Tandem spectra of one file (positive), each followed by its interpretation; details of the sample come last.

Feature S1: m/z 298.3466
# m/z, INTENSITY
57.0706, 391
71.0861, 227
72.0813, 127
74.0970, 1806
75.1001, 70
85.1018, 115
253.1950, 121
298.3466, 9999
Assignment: The ion is C20H44N+. Elutes at 714 s.
Annotated peaks: 57.0706 = C4H9+ | 71.0861 = C5H11+ | 72.0813 = C4H10N+ | 74.0970 = C4H12N+ | 85.1018 = C6H13+ | 298.3466 = C20H44N+ (precursor)

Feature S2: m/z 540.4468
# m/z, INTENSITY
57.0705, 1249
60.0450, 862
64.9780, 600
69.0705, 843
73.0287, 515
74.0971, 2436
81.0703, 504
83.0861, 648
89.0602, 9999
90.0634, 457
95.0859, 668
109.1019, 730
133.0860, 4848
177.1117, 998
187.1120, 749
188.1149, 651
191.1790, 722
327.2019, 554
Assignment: The ion is C28H62NO8+. Elutes at 780 s.
Annotated peaks: 57.0705 = C4H9+ | 69.0705 = C5H9+ | 73.0287 = C3H5O2+ | 81.0703 = C6H9+ | 83.0861 = C6H11+ | 95.0859 = C7H11+ | 109.1019 = C8H13+ | 187.1120 = C13H15O+ | 191.1790 = C14H23+ | 327.2019 = C14H31O8+

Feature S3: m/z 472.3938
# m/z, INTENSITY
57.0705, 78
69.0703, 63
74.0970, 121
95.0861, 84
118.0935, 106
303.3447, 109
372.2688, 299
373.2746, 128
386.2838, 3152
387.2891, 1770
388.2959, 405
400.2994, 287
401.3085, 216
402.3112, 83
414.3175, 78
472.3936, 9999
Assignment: No confident match or formula. Elutes at 675 s.

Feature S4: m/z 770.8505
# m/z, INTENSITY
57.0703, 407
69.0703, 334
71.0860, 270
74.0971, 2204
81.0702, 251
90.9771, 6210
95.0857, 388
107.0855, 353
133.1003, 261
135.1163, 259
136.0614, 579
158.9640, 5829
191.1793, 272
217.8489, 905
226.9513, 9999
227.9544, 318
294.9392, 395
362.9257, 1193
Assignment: No annotation. Elutes at 793 s.

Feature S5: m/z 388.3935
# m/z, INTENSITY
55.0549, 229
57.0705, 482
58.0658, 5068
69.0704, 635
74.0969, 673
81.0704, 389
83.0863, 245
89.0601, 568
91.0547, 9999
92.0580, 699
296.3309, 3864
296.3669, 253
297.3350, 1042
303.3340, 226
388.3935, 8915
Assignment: N-Benzyldimethylstearyl ammonium, CCCCCCCCCCCCCCCCCC[N+](C)(C)Cc1ccccc1 or a close isomer (C27H50N, [M]+). Elutes at 718 s.
Annotated peaks: 57.0705 = C4H9+ | 58.0658 = C3H8N+ | 69.0704 = C5H9+ | 74.0969 = C4H12N+ | 91.0547 = C7H7+ | 296.3309 = C20H42N+ | 388.3935 = C27H50N+ (precursor)
Ranked candidates for C27H50N [M]+: 94% N-Benzyldimethylstearyl ammonium, CCCCCCCCCCCCCCCCCC[N+](C)(C)Cc1ccccc1 | 6% not listed

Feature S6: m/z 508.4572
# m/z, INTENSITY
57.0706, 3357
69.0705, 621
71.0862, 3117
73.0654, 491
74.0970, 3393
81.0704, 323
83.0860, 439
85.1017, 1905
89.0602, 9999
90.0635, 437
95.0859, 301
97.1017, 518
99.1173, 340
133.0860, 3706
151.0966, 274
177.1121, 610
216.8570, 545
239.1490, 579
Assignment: The ion is C28H62NO6+. Elutes at 662 s.
Annotated peaks: 57.0706 = C4H9+ | 69.0705 = C5H9+ | 71.0862 = C5H11+ | 73.0654 = C4H9O+ | 83.0860 = C6H11+ | 85.1017 = C6H13+ | 97.1017 = C7H13+ | 239.1490 = C10H23O6+

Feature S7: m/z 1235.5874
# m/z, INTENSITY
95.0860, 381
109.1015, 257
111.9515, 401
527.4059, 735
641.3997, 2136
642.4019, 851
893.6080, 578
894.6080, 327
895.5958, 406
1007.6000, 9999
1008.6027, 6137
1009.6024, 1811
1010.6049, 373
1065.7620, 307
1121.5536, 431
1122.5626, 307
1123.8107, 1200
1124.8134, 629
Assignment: Unknown. Elutes at 695 s.

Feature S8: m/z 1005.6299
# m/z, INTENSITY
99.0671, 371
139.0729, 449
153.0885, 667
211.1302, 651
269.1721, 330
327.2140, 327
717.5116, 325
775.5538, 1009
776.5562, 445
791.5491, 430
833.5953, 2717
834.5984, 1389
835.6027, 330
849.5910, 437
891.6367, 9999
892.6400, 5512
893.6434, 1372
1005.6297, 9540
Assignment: No annotation. Elutes at 652 s.

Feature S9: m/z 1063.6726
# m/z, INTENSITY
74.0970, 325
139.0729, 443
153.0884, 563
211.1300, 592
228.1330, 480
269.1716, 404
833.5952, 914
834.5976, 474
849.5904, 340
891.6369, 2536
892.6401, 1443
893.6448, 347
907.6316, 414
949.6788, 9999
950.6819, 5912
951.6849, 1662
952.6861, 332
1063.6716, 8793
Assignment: No annotation. Elutes at 660 s.

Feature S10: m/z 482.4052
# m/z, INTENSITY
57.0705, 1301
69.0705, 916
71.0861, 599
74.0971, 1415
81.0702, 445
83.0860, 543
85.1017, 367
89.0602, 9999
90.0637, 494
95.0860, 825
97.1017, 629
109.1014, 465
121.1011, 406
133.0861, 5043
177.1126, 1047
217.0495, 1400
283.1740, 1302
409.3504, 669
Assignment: Likely formula C25H52O7 ([M+NH4]+, ion C25H56NO7+). Elutes at 692 s.
Annotated peaks: 57.0705 = C4H9+ | 69.0705 = C5H9+ | 71.0861 = C5H11+ | 81.0702 = C6H9+ | 83.0860 = C6H11+ | 95.0860 = C7H11+ | 97.1017 = C7H13+ | 109.1014 = C8H13+
Ranked candidates for C25H52O7 [M+NH4]+: 21% CCCCCCCCCCCCCOCCOCCOCCOCCOCCOCCO | 12% CCCCCCCCCCCC(C)OCCOCCOCCOCCOCCOCCO (in silico) | 3% CC(C)CCCCCCCCCCOCCOCCOCCOCCOCCOCCO | 64% not listed

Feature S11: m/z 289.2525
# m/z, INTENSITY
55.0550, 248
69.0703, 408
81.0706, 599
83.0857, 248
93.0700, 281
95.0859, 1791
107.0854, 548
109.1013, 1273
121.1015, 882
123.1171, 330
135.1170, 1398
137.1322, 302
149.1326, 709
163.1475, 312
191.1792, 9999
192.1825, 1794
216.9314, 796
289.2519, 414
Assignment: The ion is C20H33O+. Elutes at 679 s.
Annotated peaks: 69.0703 = C5H9+ | 81.0706 = C6H9+ | 95.0859 = C7H11+ | 107.0854 = C8H11+ | 109.1013 = C8H13+ | 149.1326 = C11H17+ | 191.1792 = C14H23+ | 289.2519 = C20H33O+ (precursor)

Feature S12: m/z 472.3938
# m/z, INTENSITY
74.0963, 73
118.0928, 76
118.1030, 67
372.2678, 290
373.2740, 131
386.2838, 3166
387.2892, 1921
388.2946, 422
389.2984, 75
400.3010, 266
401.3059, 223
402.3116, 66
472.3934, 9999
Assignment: No confident match or formula. Elutes at 681 s.

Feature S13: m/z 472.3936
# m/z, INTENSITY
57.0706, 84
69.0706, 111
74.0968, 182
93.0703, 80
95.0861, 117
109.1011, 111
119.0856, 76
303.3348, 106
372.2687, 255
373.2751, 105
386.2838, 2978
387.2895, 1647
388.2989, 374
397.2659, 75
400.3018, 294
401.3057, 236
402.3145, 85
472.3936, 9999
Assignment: Unknown. Elutes at 669 s.

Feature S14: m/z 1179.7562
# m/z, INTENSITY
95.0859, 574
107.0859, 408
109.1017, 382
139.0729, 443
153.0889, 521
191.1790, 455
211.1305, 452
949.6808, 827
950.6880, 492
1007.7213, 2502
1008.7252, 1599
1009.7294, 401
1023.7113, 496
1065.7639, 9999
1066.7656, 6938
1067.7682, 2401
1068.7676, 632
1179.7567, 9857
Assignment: Unknown. Elutes at 681 s.

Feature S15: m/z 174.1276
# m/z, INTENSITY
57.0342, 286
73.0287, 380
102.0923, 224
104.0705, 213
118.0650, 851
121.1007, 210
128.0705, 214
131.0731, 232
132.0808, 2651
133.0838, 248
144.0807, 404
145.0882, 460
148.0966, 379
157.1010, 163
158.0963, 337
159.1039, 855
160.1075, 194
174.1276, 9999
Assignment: Likely formula C12H15N ([M+H]+, ion C12H16N+). Elutes at 767 s.
Annotated peaks: 118.0650 = C8H8N+ | 132.0808 = C9H10N+ | 144.0807 = C10H10N+ | 158.0963 = C11H12N+ | 159.1039 = C11H13N+• | 174.1276 = C12H16N+ (precursor)
Ranked candidates for C12H15N [M+H]+: 43% 2,2,4-Trimethyl-1,2-dihydroquinoline, CC1=CC(C)(C)Nc2ccccc21 | 57% not listed

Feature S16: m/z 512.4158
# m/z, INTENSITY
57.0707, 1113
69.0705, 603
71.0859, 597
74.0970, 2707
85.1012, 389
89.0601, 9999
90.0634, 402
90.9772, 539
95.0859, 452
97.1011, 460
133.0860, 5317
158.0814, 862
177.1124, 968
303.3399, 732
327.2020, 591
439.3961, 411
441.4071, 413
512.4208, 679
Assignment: The ion is C26H58NO8+. Elutes at 754 s.
Annotated peaks: 57.0707 = C4H9+ | 69.0705 = C5H9+ | 71.0859 = C5H11+ | 89.0601 = C4H9O2+ | 95.0859 = C7H11+ | 97.1011 = C7H13+ | 158.0814 = C7H12NO3+ | 177.1124 = C8H17O4+ | 327.2020 = C14H31O8+ | 512.4208 = C26H58NO8+ (precursor)

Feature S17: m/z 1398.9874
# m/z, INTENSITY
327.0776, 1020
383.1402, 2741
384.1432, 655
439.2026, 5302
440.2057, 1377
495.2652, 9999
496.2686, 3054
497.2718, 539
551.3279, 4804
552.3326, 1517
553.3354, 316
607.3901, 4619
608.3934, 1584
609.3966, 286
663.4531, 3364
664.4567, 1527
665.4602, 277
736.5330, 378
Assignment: No annotation. Elutes at 784 s.

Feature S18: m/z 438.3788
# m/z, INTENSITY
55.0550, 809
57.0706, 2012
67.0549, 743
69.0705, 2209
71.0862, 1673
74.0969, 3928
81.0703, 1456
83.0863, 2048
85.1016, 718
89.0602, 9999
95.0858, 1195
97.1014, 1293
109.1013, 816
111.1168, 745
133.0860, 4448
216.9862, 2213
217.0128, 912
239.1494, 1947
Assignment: The ion is C23H52NO6+. Elutes at 773 s.
Annotated peaks: 55.0550 = C4H7+ | 57.0706 = C4H9+ | 67.0549 = C5H7+ | 69.0705 = C5H9+ | 71.0862 = C5H11+ | 81.0703 = C6H9+ | 83.0863 = C6H11+ | 85.1016 = C6H13+ | 95.0858 = C7H11+ | 97.1014 = C7H13+ | 109.1013 = C8H13+ | 111.1168 = C8H15+ | 239.1494 = C10H23O6+

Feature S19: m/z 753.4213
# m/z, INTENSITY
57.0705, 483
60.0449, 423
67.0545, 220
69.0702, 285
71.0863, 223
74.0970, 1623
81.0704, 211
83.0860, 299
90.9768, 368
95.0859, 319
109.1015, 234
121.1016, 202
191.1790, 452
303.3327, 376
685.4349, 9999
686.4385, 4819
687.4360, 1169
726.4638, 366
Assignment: Unassigned. Elutes at 784 s.

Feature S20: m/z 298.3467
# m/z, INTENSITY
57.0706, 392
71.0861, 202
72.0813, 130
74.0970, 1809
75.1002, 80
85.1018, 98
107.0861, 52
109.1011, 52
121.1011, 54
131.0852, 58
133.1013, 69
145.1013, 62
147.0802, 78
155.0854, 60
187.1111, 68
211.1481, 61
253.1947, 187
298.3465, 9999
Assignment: The ion is C20H44N+. Elutes at 686 s.
Annotated peaks: 57.0706 = C4H9+ | 71.0861 = C5H11+ | 72.0813 = C4H10N+ | 74.0970 = C4H12N+ | 85.1018 = C6H13+ | 298.3465 = C20H44N+ (precursor)

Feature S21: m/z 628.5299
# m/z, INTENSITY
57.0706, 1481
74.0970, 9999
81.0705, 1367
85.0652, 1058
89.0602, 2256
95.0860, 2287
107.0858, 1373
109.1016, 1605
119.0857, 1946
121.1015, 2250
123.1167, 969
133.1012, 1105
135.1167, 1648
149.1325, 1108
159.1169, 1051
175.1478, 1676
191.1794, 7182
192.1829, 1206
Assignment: The ion is C40H70NO4+. Elutes at 723 s.
Annotated peaks: 57.0706 = C4H9+ | 81.0705 = C6H9+ | 85.0652 = C5H9O+ | 95.0860 = C7H11+ | 107.0858 = C8H11+ | 109.1016 = C8H13+ | 119.0857 = C9H11+ | 149.1325 = C11H17+ | 175.1478 = C13H19+ | 191.1794 = C14H23+

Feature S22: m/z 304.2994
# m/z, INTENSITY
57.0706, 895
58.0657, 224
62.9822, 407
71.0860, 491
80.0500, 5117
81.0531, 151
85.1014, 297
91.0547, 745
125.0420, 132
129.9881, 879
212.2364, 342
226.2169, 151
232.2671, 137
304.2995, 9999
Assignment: Cetylpyridinium, CCCCCCCCCCCCCCCC[n+]1ccccc1 or a close isomer (C21H38N, [M]+). Elutes at 782 s.
Annotated peaks: 57.0706 = C4H9+ | 58.0657 = C3H8N+ | 71.0860 = C5H11+ | 80.0500 = C5H6N+ | 85.1014 = C6H13+ | 91.0547 = C7H7+ | 304.2995 = C21H38N+ (precursor)
Ranked candidates for C21H38N [M]+: 93% Cetylpyridinium, CCCCCCCCCCCCCCCC[n+]1ccccc1 | 7% not listed

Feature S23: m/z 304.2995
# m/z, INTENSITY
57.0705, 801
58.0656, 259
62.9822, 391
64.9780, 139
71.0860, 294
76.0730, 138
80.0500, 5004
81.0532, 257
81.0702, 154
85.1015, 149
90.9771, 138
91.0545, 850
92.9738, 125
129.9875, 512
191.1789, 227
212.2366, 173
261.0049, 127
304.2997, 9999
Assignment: Cetylpyridinium, CCCCCCCCCCCCCCCC[n+]1ccccc1 or a close isomer (C21H38N, [M]+). Elutes at 757 s.
Annotated peaks: 57.0705 = C4H9+ | 58.0656 = C3H8N+ | 71.0860 = C5H11+ | 80.0500 = C5H6N+ | 91.0545 = C7H7+ | 191.1789 = C14H23+ | 304.2997 = C21H38N+ (precursor)
Ranked candidates for C21H38N [M]+: 92% Cetylpyridinium, CCCCCCCCCCCCCCCC[n+]1ccccc1 | 8% not listed

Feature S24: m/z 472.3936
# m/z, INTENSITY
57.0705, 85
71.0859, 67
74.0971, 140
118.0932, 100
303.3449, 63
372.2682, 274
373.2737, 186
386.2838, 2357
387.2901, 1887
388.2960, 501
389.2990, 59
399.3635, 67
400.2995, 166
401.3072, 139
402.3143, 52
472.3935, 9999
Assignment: Unassigned. Elutes at 698 s.

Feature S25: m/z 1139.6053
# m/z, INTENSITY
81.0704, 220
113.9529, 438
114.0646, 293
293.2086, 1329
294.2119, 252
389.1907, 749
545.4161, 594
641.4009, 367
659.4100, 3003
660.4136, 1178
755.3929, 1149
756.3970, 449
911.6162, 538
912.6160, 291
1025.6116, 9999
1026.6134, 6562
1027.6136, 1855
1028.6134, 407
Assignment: Unassigned. Elutes at 673 s.

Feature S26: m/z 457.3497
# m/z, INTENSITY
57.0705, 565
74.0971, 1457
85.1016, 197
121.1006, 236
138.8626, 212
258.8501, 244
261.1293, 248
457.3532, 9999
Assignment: Not annotated. Elutes at 753 s.

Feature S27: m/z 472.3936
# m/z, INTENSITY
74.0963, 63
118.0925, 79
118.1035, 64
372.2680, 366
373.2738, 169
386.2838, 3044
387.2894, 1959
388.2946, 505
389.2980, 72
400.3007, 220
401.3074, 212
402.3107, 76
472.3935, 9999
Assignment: Not annotated. Elutes at 687 s.

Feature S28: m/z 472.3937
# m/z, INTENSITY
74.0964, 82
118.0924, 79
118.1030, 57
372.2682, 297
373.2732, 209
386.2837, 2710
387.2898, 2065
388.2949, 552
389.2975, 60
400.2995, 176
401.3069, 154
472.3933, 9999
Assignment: No confident match or formula. Elutes at 692 s.

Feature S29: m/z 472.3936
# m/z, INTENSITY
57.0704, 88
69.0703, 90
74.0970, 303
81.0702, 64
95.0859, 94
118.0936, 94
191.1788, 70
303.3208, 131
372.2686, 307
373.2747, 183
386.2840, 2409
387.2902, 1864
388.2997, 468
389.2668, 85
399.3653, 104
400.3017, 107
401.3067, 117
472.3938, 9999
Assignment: Unknown. Elutes at 704 s.

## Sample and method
Source given for the study: environmental samples
Mass spectrometer: Q Exactive HF
Preparation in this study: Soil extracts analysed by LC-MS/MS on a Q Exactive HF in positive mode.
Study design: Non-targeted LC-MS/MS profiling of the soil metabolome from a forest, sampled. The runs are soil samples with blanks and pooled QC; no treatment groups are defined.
Material: forest soil
Setting: forest
Method: positive mode LC-MS/MS, Q Exactive HF
Title: Tuebingen Forest Soil Meta-Metabolome
